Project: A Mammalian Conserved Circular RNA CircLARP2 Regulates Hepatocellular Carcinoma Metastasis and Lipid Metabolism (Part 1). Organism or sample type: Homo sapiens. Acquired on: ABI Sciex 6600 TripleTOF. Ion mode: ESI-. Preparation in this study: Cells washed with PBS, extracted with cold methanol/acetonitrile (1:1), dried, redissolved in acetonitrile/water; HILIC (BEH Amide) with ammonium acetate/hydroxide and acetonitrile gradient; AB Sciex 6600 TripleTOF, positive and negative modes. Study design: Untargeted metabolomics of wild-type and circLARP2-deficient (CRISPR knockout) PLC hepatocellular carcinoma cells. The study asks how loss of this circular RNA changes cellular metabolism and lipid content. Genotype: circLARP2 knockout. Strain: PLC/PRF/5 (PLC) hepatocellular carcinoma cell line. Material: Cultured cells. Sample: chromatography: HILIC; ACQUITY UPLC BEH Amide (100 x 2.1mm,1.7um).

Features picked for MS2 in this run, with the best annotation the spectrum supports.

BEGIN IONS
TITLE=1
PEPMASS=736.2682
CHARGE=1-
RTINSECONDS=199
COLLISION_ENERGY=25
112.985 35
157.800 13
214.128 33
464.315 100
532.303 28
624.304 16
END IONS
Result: Unassigned.

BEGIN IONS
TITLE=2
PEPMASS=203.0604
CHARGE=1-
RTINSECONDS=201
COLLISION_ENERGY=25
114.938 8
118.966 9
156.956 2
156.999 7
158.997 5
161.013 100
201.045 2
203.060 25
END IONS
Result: No annotation.

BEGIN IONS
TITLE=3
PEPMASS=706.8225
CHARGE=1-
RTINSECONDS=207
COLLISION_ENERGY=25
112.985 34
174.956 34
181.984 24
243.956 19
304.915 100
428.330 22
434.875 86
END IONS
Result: Unassigned.

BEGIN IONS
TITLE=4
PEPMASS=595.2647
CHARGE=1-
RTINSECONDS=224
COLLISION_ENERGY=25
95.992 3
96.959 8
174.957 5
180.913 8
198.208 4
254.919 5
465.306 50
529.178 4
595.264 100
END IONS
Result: Unassigned.

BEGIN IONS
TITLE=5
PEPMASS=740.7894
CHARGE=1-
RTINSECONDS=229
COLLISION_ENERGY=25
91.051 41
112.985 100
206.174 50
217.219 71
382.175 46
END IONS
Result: Unassigned.

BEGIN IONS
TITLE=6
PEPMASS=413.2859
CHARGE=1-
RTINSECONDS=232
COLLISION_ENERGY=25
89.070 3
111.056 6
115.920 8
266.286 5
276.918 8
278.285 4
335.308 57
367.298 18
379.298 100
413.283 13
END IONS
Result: C22H41N2O3S-; most likely C22H42N2O3S as [M-H]-. No structure assigned. Class: Carboxylic acids and derivatives. Confidence 0.96.
Annotated peaks: m/z 413.283 precursor | m/z 379.298 C22H39N2O3- (loss of H2S) | m/z 367.298 C21H39N2O3- (loss of CH2S) | m/z 335.308 C21H39N2O- (loss of CH2O2S) | m/z 266.286 C18H36N- (loss of C4H5NO3S)

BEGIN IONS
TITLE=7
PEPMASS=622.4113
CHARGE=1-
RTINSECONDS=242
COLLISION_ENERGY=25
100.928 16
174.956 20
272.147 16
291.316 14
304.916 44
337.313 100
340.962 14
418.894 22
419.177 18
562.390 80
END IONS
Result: Lipid: LPC 22:1 (C30H60NO7P, [M+HCOO]-).
Annotated peaks: m/z 562.390 C29H57NO7P- (loss of C2H4O2)

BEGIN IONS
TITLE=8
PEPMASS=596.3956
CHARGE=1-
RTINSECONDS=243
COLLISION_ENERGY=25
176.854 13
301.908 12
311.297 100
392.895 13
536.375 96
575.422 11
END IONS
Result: Fragments are those of a lysophosphatidylcholine. Mass fits LPC 20:0, C28H58NO7P, as [M+HCOO]-.
Annotated peaks: m/z 536.375 C27H55NO7P- (loss of C2H4O2) | m/z 311.297 C20H39O2-

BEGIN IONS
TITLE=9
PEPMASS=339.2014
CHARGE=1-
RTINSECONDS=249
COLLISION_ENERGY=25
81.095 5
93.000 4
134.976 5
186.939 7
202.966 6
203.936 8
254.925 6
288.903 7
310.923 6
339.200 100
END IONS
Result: Unknown.

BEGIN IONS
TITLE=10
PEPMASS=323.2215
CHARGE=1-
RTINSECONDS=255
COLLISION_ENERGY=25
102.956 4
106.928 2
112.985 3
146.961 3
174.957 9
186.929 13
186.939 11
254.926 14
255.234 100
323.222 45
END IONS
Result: The ion is C17H32NaO4-. Another ion of the same compound would help confirm this. Confidence 0.92.
Annotated peaks: m/z 323.222 precursor | m/z 255.234 C16H31O2- (loss of CHNaO2)

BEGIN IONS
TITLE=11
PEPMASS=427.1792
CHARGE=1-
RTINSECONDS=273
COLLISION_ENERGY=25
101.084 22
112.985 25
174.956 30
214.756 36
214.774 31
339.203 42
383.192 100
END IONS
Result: No confident match or formula.

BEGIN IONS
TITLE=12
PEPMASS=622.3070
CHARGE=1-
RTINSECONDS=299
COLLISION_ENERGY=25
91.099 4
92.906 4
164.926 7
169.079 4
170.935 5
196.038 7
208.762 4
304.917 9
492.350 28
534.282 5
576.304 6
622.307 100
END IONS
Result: No annotation.

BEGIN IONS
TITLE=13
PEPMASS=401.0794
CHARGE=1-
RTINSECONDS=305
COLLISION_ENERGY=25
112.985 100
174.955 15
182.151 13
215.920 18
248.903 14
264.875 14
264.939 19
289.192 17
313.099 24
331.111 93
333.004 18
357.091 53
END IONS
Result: Not annotated.

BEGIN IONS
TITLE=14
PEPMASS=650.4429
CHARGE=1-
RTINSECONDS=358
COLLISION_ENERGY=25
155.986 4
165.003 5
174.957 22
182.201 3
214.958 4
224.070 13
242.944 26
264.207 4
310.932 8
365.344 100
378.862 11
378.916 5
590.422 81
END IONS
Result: lysophosphatidylcholine; LPC 24:1; C32H64NO7P; [M+HCOO]-.
Annotated peaks: m/z 590.422 C31H61NO7P- (loss of C2H4O2) | m/z 365.344 C24H45O2- | m/z 224.070 C7H15NO5P-

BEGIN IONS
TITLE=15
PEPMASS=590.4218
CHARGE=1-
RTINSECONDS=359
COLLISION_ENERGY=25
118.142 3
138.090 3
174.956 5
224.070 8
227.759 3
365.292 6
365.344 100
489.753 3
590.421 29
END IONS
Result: Tentative composition C31H61NO7P-. Another ion of the same compound would help confirm this. Confidence 0.84.
Annotated peaks: m/z 590.421 precursor | m/z 365.344 C24H45O2- | m/z 224.070 C7H15NO5P-

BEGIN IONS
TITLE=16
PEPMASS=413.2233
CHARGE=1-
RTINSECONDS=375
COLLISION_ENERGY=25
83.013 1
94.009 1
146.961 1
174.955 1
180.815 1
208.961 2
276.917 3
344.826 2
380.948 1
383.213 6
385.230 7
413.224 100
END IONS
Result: Not annotated.

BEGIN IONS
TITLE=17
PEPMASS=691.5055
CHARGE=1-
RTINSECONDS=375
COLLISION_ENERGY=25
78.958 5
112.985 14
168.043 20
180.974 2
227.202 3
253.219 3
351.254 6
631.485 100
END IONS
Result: Level 3: SM 30:1;O2 | C35H71N2O6P | [M+HCOO]-.
Annotated peaks: m/z 631.485 C34H68N2O6P- (loss of C2H4O2) | m/z 168.043 C4H11NO4P-

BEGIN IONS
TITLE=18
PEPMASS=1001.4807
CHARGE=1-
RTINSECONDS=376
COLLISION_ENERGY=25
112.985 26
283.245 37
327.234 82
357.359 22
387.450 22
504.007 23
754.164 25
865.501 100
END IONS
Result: No confident match or formula.

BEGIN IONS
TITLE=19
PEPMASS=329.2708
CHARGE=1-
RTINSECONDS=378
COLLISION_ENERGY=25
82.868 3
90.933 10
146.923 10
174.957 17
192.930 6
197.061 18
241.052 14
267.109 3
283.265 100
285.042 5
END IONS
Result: The ion is C19H37O4-. Class: Fatty Acyls. Confidence 0.99.
Annotated peaks: m/z 283.265 C18H35O2- (loss of CH2O2)

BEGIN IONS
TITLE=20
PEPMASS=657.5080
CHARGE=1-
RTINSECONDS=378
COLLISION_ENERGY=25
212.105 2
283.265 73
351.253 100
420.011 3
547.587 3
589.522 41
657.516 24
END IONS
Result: Not annotated.

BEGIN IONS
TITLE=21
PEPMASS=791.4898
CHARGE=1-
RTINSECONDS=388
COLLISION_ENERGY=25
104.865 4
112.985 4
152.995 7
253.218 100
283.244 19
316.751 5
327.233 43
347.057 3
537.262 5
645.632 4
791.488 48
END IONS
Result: Head-group and chain ions give phosphatidylglycerol (or its isomer BMP): PG 16:1_22:6, C44H73O10P, [M-H]-.
Annotated peaks: m/z 791.488 precursor | m/z 327.233 C22H31O2- | m/z 283.244 C21H31- | m/z 253.218 C16H29O2-

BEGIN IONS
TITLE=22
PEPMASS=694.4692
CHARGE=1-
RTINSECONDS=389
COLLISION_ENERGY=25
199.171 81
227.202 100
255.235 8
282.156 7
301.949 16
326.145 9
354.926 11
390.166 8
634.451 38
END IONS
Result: Lipid: PC 12:0_14:0 (C34H68NO8P, [M+HCOO]-).
Annotated peaks: m/z 282.156 C11H24NO7- | m/z 227.202 C14H27O2- | m/z 199.171 C12H23O2-
